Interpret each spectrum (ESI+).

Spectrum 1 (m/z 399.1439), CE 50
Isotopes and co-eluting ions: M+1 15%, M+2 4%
(56.0493 m/z, 280) = C3H6N+ / (61.0106 m/z, 118) = C2H5S+ / (69.0336 m/z, 70) / (74.0239 m/z, 62) / (74.0603 m/z, 66) = C3H8NO+ / (83.9855 m/z, 41) / (84.0276 m/z, 38) / (89.9237 m/z, 41) / (97.0283 m/z, 807) = C5H5O2+ / (102.0548 m/z, 314) = C4H8NO2+ / (105.9408 m/z, 36) / (136.0616 m/z, 999) = C5H6N5+ protonated adenine / (250.0933 m/z, 723) = C10H12N5O3+ (piece *CC1OC(n2cnc3c(N)ncnc32)C(O)C1O) / (298.0954 m/z, 52)
Which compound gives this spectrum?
C15H22N6O5S, seen as [M+H]+. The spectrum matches S-adenosyl-L-methionine, c12ncnc(N)c1ncn2C1OC(C[S+](C)CCC(N)C(=O)[O-])C(O)C1O (MSI level 2). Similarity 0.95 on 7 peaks. Retention 775 s.

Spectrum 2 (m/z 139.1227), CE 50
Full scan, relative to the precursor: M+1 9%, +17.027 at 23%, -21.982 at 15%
(42.0337 m/z, 40) = C2H4N+ loss of C6H11N / (44.0495 m/z, 13) = C2H6N+ loss of C6H9N / (55.0541 m/z, 12) = C4H7+ loss of C4H8N2 / (70.0651 m/z, 76) = C4H8N+ loss of C4H7N / (84.0805 m/z, 17) = C5H10N+ loss of C3H5N / (92.1101 m/z, 30) / (97.0761 m/z, 34) = C5H9N2+ loss of C3H6 / (98.0962 m/z, 122) = C6H12N+ loss of C2H3N / (110.0840 m/z, 18) / (111.0916 m/z, 130) = C6H11N2+ loss of C2H4 / (121.0401 m/z, 14) / (124.0990 m/z, 18) / (139.1229 m/z, 999) = precursor
What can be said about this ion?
The ion is C8H15N2+. Retention 667 s.

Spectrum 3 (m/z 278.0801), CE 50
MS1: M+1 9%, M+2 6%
(60.0808 m/z, 471) = C3H10N+ / (68.0495 m/z, 81) = C4H6N+ / (95.0603 m/z, 999) = C5H7N2+ / (111.0554 m/z, 135) = C5H7N2O+ / (139.0506 m/z, 105) = C6H7N2O2+ / (154.1338 m/z, 363) = C8H16N3+ / (198.1238 m/z, 320) = C9H16N3O2+ loss of SO3 / (278.0807 m/z, 349) = precursor
Best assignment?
Ion C9H16N3O5S+, likely [M]+ of C9H16N3O5S; structure open. Retention 746 s.
Structure candidates, most likely first: C[N+](C)(C)C(Cc1cnc(S(=O)(=O)O)[nH]1)C(=O)[O-] as [M]+ (15%); C[N+](C)(C)C(Cc1cn(S(=O)(=O)O)cn1)C(=O)O as [M]+ (in silico) (9%); none of these (76%)

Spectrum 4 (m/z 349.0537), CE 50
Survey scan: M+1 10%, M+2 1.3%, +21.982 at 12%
(94.0397 m/z, 11) = C4H4N3+ / (97.0282 m/z, 110) = C5H5O2+ / (110.0349 m/z, 19) = C4H4N3O+ / (119.0351 m/z, 13) = C5H3N4+ / (137.0457 m/z, 999) = C5H5N4O+ (piece *n1cnc2c(O)ncnc21)
Identity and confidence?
C10H13N4O8P, seen as [M+H]+. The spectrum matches Inosine-5'-monophosphate, c1nc(O)c2ncn(C3OC(COP(=O)(O)O)C(O)C3O)c2n1 (MSI level 2). A positional isomer or stereoisomer could give the same spectrum. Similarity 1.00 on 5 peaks. Retention 708 s.

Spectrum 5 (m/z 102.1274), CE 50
(43.9905 m/z, 51) / (47.0182 m/z, 46) / (58.0650 m/z, 75) = C3H8N+ loss of C3H8 / (74.0965 m/z, 125) = C4H12N+ loss of C2H4 / (102.1276 m/z, 999) = precursor
Annotation?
The ion is C6H16N+. Possibly formed in the source. Retention 705 s.

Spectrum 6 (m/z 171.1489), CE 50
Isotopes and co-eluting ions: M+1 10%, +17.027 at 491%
(45.9231 m/z, 185) / (46.0650 m/z, 938) = C2H8N+ / (47.0031 m/z, 191) / (55.0542 m/z, 351) = C4H7+ / (72.0442 m/z, 999) = C3H6NO+ loss of C6H13N / (83.0855 m/z, 378) = C6H11+ loss of C3H8N2O / (89.0709 m/z, 325) = C3H9N2O+ loss of C6H10 / (100.0760 m/z, 694) = C5H10NO+ loss of C4H9N / (171.1491 m/z, 514) = precursor
Which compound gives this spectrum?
The ion is C9H19N2O+. Retention 766 s.

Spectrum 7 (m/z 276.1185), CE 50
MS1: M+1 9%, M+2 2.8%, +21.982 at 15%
(84.0445 m/z, 999) = C4H6NO+ / (130.0498 m/z, 516) = C5H8NO3+ / (180.7862 m/z, 236) / (259.7921 m/z, 270)
Which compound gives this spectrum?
The ion is C10H18N3O6+. Retention 762 s.

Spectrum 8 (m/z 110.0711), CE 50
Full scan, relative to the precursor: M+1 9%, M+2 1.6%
(52.9339 m/z, 20) / (56.0494 m/z, 78) = C3H6N+ loss of C2H2N2 / (81.0449 m/z, 21) = C4H5N2+ loss of CH3N / (83.0603 m/z, 412) = C4H7N2+ loss of HCN / (93.0446 m/z, 294) = C5H5N2+ loss of NH3 / (110.0712 m/z, 999) = precursor
What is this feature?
The ion is C5H8N3+. Possibly formed in the source. Retention 728 s.

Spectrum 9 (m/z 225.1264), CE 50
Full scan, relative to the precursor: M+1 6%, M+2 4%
(58.0651 m/z, 999) = C3H8N+ / (63.9186 m/z, 47) / (123.0106 m/z, 66) = C3H7O3S+ / (168.0688 m/z, 639) = C5H14NO3S+ loss of C3H7N / (225.1266 m/z, 369) = precursor
Best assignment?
The ion is C8H21N2O3S+. Retention 737 s.
Structure candidates for C8H21N2O3S [M]+, most likely first: 3-aminopropyl-dimethyl-(3-sulfopropyl)azanium, C[N+](C)(CCCN)CCCS(=O)(=O)O (30%); none of these (70%)

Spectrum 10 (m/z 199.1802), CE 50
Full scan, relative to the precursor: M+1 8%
(51.9808 m/z, 152) / (74.0963 m/z, 999) = C4H12N+ / (100.0757 m/z, 239) = C5H10NO+ loss of C6H13N / (199.1803 m/z, 186) = precursor
Identity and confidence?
Ion C11H23N2O+, likely [M+H]+ of C11H22N2O; structure open. Likely class: Organic carbonic acids and derivatives. Retention 755 s.
Structure candidates for C11H22N2O [M+H]+, most likely first: 3-cyclohexyl-1,1-diethylurea, CCN(CC)C(=O)NC1CCCCC1 (44%); none of these (56%)

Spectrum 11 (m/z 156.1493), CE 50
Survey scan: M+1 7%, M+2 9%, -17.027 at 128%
(72.0808 m/z, 894) = C4H10N+ loss of C4H8N2 / (85.0760 m/z, 999) = C4H9N2+ loss of C4H9N / (92.0081 m/z, 128) / (113.1077 m/z, 390) = C6H13N2+ loss of C2H5N / (156.1506 m/z, 164) = precursor
Identity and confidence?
Ion C8H18N3+, likely [M+H]+ of C8H17N3; structure open. Retention 694 s.

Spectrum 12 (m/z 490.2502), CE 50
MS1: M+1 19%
(84.0808 m/z, 999) = C5H10N+ / (86.0963 m/z, 867) = C5H12N+ / (147.1121 m/z, 340) = C6H15N2O2+ / (260.1962 m/z, 719) = C12H26N3O3+
What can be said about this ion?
The ion is C20H36N5O9+. Likely class: Polypeptides. Retention 725 s.

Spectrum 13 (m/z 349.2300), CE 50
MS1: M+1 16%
(60.0554 m/z, 167) / (70.0652 m/z, 328) = C4H8N+ / (97.0284 m/z, 135) = C5H5O2+ / (116.0705 m/z, 127) = C5H10NO2+ / (137.0458 m/z, 999) = C5H5N4O+ / (175.1185 m/z, 629) = C6H15N4O2+ / (188.8694 m/z, 89)
Annotation?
The ion is C12H29N8O4+. Retention 787 s.

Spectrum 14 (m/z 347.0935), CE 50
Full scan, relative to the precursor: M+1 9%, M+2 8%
(56.0494 m/z, 25) = C3H6N+ / (70.0651 m/z, 80) = C4H8N+ / (84.0807 m/z, 115) = C5H10N+ / (97.0761 m/z, 97) = C5H9N2+ / (112.0994 m/z, 214) / (113.1075 m/z, 20) = C6H13N2+ / (120.0115 m/z, 24) = C3H6NO2S+ / (152.0371 m/z, 23) = C4H10NO3S+ / (164.0374 m/z, 36) = C5H10NO3S+ / (192.0562 m/z, 69) / (196.0636 m/z, 69) = C6H14NO4S+ / (221.0956 m/z, 92) = C8H17N2O3S+ / (239.1064 m/z, 92) = C8H19N2O4S+ / (347.0940 m/z, 999) = precursor
Best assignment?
Ion C10H23N2O7S2+, likely [M+H]+ of C10H22N2O7S2; structure open. Likely class: Diazinanes. Retention 678 s.
Structure candidates for C10H22N2O7S2 [M+H]+, most likely first: O=S(=O)(O)CCOCCN1CCN(CCS(=O)(=O)O)CC1 (in silico) (21%); O=S(=O)(O)CCOS(=O)(=O)CCN1CCN(CCO)CC1 (5%); none of these (74%)

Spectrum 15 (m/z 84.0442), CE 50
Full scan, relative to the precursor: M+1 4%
(41.0385 m/z, 83) = C3H5+ loss of HNCO / (42.0337 m/z, 29) = C2H4N+ loss of C2H2O / (56.0494 m/z, 277) = C3H6N+ loss of CO / (84.0442 m/z, 999) = precursor
What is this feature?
The ion is C4H6NO+. Possibly formed in the source. Retention 659 s.

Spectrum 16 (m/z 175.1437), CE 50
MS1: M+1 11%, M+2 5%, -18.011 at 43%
(84.0807 m/z, 999) = C5H10N+ loss of C3H9NO2 / (114.8369 m/z, 107) / (130.0862 m/z, 307) = C6H12NO2+ loss of C2H7N / (147.8969 m/z, 100) / (175.1443 m/z, 118) = precursor
Which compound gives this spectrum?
The ion is C8H19N2O2+. Retention 723 s.

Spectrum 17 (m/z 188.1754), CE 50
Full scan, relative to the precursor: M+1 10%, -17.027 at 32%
(67.0938 m/z, 42) / (72.0445 m/z, 55) = C3H6NO+ / (72.0807 m/z, 999) = C4H10N+ (piece *CCCCN) / (100.0756 m/z, 662) = C5H10NO+ (piece *CCCNC(C)=O) / (112.1121 m/z, 52) = C7H14N+ loss of C2H8N2O / (117.1023 m/z, 58) = C5H13N2O+ (piece *NCCCNC(C)=O) / (171.1494 m/z, 182) = C9H19N2O+ loss of NH3 / (188.1761 m/z, 150) = precursor
What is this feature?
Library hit: N1-Acetylspermidine; C9H21N3O; [M+H]+; C(N)CCCNCCCNC(C)=O. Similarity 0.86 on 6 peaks. Retention 764 s.

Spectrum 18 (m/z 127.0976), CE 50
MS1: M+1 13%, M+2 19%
(43.0290 m/z, 182) / (68.0496 m/z, 211) = C4H6N+ loss of CH5N3 / (82.0654 m/z, 87) / (85.0759 m/z, 999) = C4H9N2+ loss of CH2N2 / (110.0710 m/z, 452) = C5H8N3+ loss of NH3 / (127.0981 m/z, 687) = precursor
Best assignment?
The ion is C5H11N4+. Retention 783 s.
Structure candidates for C5H10N4 [M+H]+, most likely first: 2-(3-cyanopropyl)guanidine, N#CCCCN=C(N)N (49%); 5-methyl-3,4-dihydropyrazole-2-carboximidamide, CC1=NN(C(=N)N)CC1 (5%); none of these (46%)

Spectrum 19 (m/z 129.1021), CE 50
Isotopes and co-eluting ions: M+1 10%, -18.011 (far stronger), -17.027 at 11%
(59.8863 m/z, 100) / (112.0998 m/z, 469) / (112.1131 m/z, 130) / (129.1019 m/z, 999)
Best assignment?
The ion is C6H13N2O+. Retention 682 s.

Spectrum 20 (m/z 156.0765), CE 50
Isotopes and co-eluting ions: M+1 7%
(82.0525 m/z, 33) / (83.0603 m/z, 111) = C4H7N2+ (piece *Cc1cnc[nH]1) / (93.0447 m/z, 68) = C5H5N2+ loss of CH5NO2 / (95.0603 m/z, 80) = C5H7N2+ loss of CH3NO2 / (110.0712 m/z, 999) = C5H8N3+ histidine immonium / (156.0767 m/z, 176) = precursor
What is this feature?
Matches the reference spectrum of histidine. Formula C6H9N3O2, ion [M+H]+, structure n1c[nH]c(CC(N)C(=O)O)c1. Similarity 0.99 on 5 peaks. Retention 726 s.

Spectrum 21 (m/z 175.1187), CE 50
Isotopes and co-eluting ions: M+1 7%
(60.0555 m/z, 456) / (70.0650 m/z, 999) = C4H8N+ / (71.0491 m/z, 15) = C4H7O+ / (72.0807 m/z, 52) = C4H10N+ / (112.0867 m/z, 35) = C5H10N3+ loss of CH5NO2 / (116.0705 m/z, 296) = C5H10NO2+ (piece *CCCC(N)C(=O)O) / (130.0973 m/z, 131) = C5H12N3O+ loss of CH3NO / (157.1082 m/z, 20) / (158.0926 m/z, 83) = C6H12N3O2+ loss of NH3 / (175.1187 m/z, 401) = precursor
What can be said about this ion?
Arginine, C6H14N4O2, [M+H]+, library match (level 2). SMILES N=C(N)NCCCC(N)C(=O)O. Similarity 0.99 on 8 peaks. Retention 787 s.

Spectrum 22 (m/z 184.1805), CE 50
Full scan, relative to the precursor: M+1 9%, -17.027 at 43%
(42.9697 m/z, 141) / (70.0653 m/z, 202) = C4H8N+ / (72.0807 m/z, 999) = C4H10N+ / (95.8907 m/z, 162) / (96.0807 m/z, 272) = C6H10N+ loss of C4H12N2 / (98.0965 m/z, 397) = C6H12N+ loss of C4H10N2 / (113.1077 m/z, 561) = C6H13N2+ loss of C4H9N / (162.1201 m/z, 158) / (184.1800 m/z, 230) = precursor
Identity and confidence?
Ion C10H22N3+, likely [M+H]+ of C10H21N3; structure open. Retention 674 s.
Structure candidates for C10H21N3 [M+H]+, most likely first: N'-(3,4,5,6-tetrahydro-2H-azepin-7-yl)butane-1,4-diamine, NCCCCNC1=NCCCCC1 (18%); none of these (82%)

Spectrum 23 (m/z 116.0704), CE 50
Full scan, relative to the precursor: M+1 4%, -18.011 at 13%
(44.0495 m/z, 46) = C2H6N+ loss of C3H4O2 / (58.9284 m/z, 37) / (70.0650 m/z, 999) = C4H8N+ loss of CH2O2 / (72.0807 m/z, 210) = C4H10N+ loss of CO2 / (98.0964 m/z, 52) / (116.0705 m/z, 325) = precursor
What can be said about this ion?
The ion is C5H10NO2+. Likely class: Carboxylic acids and derivatives. Possibly formed in the source. Retention 787 s.

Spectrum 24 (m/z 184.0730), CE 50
(45.0337 m/z, 403) = C2H5O+ / (72.0810 m/z, 662) = C4H10N+ / (86.0963 m/z, 819) = C5H12N+ loss of H3PO4 / (98.9848 m/z, 443) = H4O4P+ loss of C5H11N / (113.1065 m/z, 334) / (125.0000 m/z, 999) = C2H6O4P+ loss of C3H9N / (184.0733 m/z, 844) = precursor
What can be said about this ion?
Phosphocholine, C[N+](C)(C)CCOP(=O)([O-])O; C5H15NO4P, [M]+. No standard was run. Retention 737 s.
Structure candidates for C5H14NO4P [M]+, most likely first: Phosphocholine, C[N+](C)(C)CCOP(=O)([O-])O (92%); none of these (8%)

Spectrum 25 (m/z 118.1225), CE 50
(55.0542 m/z, 199) = C4H7+ loss of C2H9NO / (58.0650 m/z, 523) = C3H8N+ loss of C3H8O / (59.0729 m/z, 846) / (72.0807 m/z, 999) = C4H10N+ loss of C2H6O / (82.1183 m/z, 88) / (86.0962 m/z, 77) = C5H12N+ loss of CH4O / (118.1224 m/z, 306) = precursor
Best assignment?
The ion is C6H16NO+. Retention 684 s.
Structure candidates for C6H16NO [M]+, most likely first: 2-methylcholine, CC(O)C[N+](C)(C)C (10%); none of these (90%)

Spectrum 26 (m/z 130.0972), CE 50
(41.0386 m/z, 240) = C3H5+ loss of C2H7N3O / (42.0336 m/z, 81) = C2H4N+ loss of C3H8N2O / (57.0698 m/z, 999) = C4H9+ loss of CH3N3O / (60.0557 m/z, 345) / (70.0650 m/z, 608) = C4H8N+ loss of CH4N2O / (71.0490 m/z, 540) = C4H7O+ loss of CH5N3 / (74.0964 m/z, 614) = C4H12N+ loss of CN2O / (84.0442 m/z, 136) = C4H6NO+ loss of CH6N2 / (84.0809 m/z, 332) / (130.0969 m/z, 378) = precursor
What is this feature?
The ion is C5H12N3O+. Possibly formed in the source. Retention 789 s.

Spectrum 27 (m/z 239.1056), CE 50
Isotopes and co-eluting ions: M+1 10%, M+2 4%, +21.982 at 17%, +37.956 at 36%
(54.0456 m/z, 43) / (70.0653 m/z, 156) = C4H8N+ / (81.0128 m/z, 46) / (84.0807 m/z, 72) = C5H10N+ / (88.0757 m/z, 140) = C4H10NO+ / (89.0598 m/z, 129) / (112.0998 m/z, 93) / (131.1179 m/z, 236) = C6H15N2O+ / (143.1174 m/z, 46) = C7H15N2O+ loss of CH4O3S / (152.0380 m/z, 124) = C4H10NO3S+ loss of C4H9NO / (239.1058 m/z, 999) = precursor
Which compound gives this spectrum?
Formula C8H18N2O4S, ion [M+H]+. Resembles 4-(2-Hydroxyethyl)-1-piperazineethanesulfonic acid (O=S(=O)([O-])CCN1CC[NH+](CCO)CC1) but not peak for peak; possibly an isomer. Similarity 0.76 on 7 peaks. Retention 660 s.

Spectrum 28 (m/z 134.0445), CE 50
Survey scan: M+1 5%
(43.0178 m/z, 134) = C2H3O+ loss of C2H5NO3 / (46.0288 m/z, 173) = CH4NO+ loss of C3H4O3 / (70.0287 m/z, 100) = C3H4NO+ loss of CH2O2 + H2O / (72.0808 m/z, 148) / (74.0236 m/z, 999) = C2H4NO2+ loss of C2H4O2 / (75.9495 m/z, 30) / (88.0392 m/z, 488) = C3H6NO2+ loss of CH2O2 / (116.0339 m/z, 46) = C4H6NO3+ loss of H2O / (134.0451 m/z, 73) = precursor
Annotation?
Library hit: Aspartic acid; C4H7NO4; [M+H]+; NC(CC(=O)O)C(=O)O. Regioisomers cannot be ruled out by MS2. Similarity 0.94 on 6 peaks. Retention 714 s.

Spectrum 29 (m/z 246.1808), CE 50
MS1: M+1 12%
(56.0494 m/z, 20) / (57.0574 m/z, 17) / (58.0651 m/z, 378) = C3H8N+ / (59.0729 m/z, 37) / (60.0807 m/z, 108) = C3H10N+ / (82.0653 m/z, 48) = C5H8N+ / (84.0808 m/z, 136) = C5H10N+ / (85.0524 m/z, 22) / (98.0968 m/z, 25) / (100.0756 m/z, 999) = C5H10NO+ / (117.1022 m/z, 675) = C5H13N2O+ / (118.0864 m/z, 59) = C5H12NO2+ / (128.0708 m/z, 29) / (246.1810 m/z, 502) = precursor
Annotation?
The ion is C11H24N3O3+. Retention 748 s.
Structure candidates for C11H24N3O3 [M]+, most likely first: C[N+](C)(C)CC(=O)NCCCCC(N)C(=O)O (22%); C[N+](C)(C)CC(=O)NC(CCCCN)C(=O)O (in silico) (12%); none of these (66%)

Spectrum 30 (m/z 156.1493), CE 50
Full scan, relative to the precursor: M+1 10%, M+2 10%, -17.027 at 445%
(44.0494 m/z, 156) = C2H6N+ / (70.0650 m/z, 270) = C4H8N+ loss of C4H10N2 / (96.0806 m/z, 247) = C6H10N+ loss of C2H8N2 / (101.0176 m/z, 95) / (113.1071 m/z, 999) = C6H13N2+ loss of C2H5N / (126.8299 m/z, 82)
What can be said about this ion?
Ion C8H18N3+, likely [M+H]+ of C8H17N3; structure open. Retention 668 s.

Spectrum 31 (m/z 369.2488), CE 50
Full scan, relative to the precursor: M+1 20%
(58.0651 m/z, 591) = C3H8N+ / (70.0651 m/z, 70) = C4H8N+ / (71.0491 m/z, 20) / (81.0335 m/z, 20) / (84.0807 m/z, 541) = C5H10N+ / (98.0964 m/z, 21) / (116.1069 m/z, 87) = C6H14NO+ / (126.0914 m/z, 31) = C7H12NO+ / (128.1067 m/z, 61) = C7H14NO+ / (144.1017 m/z, 38) = C7H14NO2+ / (150.0916 m/z, 20) / (213.1232 m/z, 21) / (241.1545 m/z, 276) = C12H21N2O3+ / (369.2495 m/z, 999) = precursor
What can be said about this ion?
Best ion formula, uncertain: C18H33N4O4+. Retention 705 s.

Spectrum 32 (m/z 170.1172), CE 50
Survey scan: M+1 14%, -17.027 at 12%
(50.9112 m/z, 328) / (55.0544 m/z, 999) = C4H7+ / (79.0544 m/z, 322) = C6H7+ loss of C3H9NO2 / (158.8116 m/z, 329) / (170.1201 m/z, 313)
Identity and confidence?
The ion is C9H16NO2+. Retention 736 s.

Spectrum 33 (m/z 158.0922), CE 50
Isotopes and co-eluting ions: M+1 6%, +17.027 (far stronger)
(70.0650 m/z, 728) = C4H8N+ loss of C2H4N2O2 / (112.0869 m/z, 557) = C5H10N3+ loss of CH2O2 / (116.0708 m/z, 139) = C5H10NO2+ loss of CH2N2 / (158.0924 m/z, 999) = precursor
What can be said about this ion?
Ion C6H12N3O2+, likely [M+H]+ of C6H11N3O2; structure open. Retention 787 s.
Structure candidates for C6H11N3O2 [M+H]+, most likely first: 2-amino-5-(cyanoamino)pentanoic acid, N#CNCCCC(N)C(=O)O (30%); NC1=NCCCC(C(=O)O)N1 (23%); 2-amino-2-(propyliminomethylimino)acetic acid, CCCN=CN=C(N)C(=O)O (4%); none of these (43%)

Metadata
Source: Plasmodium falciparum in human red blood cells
Instrument: Thermo Orbitrap Exploris 240
Strain: PfD7-GFP
Material: red blood cells
Health: infected
Time: 12 h
Dose: 41 µM
Sample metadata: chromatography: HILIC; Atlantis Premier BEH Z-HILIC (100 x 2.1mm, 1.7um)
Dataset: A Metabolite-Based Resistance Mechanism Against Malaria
